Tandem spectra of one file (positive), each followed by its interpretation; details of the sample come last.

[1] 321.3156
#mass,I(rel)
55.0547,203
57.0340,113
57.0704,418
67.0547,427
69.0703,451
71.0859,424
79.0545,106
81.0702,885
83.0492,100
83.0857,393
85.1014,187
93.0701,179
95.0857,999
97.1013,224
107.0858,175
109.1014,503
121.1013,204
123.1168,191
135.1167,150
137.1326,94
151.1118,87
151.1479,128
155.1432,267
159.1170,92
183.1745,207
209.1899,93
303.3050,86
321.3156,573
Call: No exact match. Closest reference: FA 16:1 ([M+H-H2O]+ 237.2213), shifted by +84.0939 (+C6H12). That gives C22H41O+. Reads as C6H12 more (longer chain). Treat the relationship as a lead only. Observed at 8.7 min.
Peaks: 321.3156: C22H41O+ precursor; 303.3050: C22H39+; 209.1899: C14H25O+; 183.1745: C12H23O+; 155.1432: C10H19O+; 151.1479: C11H19+; 137.1326: C10H17+; 109.1014: C8H13+; 107.0858: C8H11+; 97.1013: C7H13+; 95.0857: C7H11+; 93.0701: C7H9+; 85.1014: C6H13+; 83.0857: C6H11+; 83.0492: C5H7O+; 81.0702: C6H9+; 79.0545: C6H7+; 71.0859: C5H11+; 69.0703: C5H9+; 67.0547: C5H7+; 57.0704: C4H9+; 57.0340: C3H5O+; 55.0547: C4H7+

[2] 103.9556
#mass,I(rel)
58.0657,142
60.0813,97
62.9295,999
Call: Unassigned. Observed at 8.8 min.

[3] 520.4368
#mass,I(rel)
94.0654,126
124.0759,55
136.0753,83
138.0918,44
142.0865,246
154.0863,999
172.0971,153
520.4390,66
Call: Precursor ion composition C32H58NO4+; no structure assigned. Observed at 8.8 min.
Peaks: 520.4390: C32H58NO4+ precursor; 172.0971: C8H14NO3+; 154.0863: C8H12NO2+; 142.0865: C7H12NO2+; 138.0918: C8H12NO+; 136.0753: C8H10NO+; 124.0759: C7H10NO+; 94.0654: C6H8N+

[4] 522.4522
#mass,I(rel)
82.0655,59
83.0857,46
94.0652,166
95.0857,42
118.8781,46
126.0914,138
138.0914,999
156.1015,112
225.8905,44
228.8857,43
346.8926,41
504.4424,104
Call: Tentative composition C32H60NO4+. Observed at 9.1 min.
Peaks: 504.4424: C32H58NO3+; 156.1015: C8H14NO2+; 138.0914: C8H12NO+; 126.0914: C7H12NO+; 95.0857: C7H11+; 94.0652: C6H8N+; 83.0857: C6H11+; 82.0655: C5H8N+

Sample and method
Source given for the study: environmental samples
Acquired on: Q Exactive
Method: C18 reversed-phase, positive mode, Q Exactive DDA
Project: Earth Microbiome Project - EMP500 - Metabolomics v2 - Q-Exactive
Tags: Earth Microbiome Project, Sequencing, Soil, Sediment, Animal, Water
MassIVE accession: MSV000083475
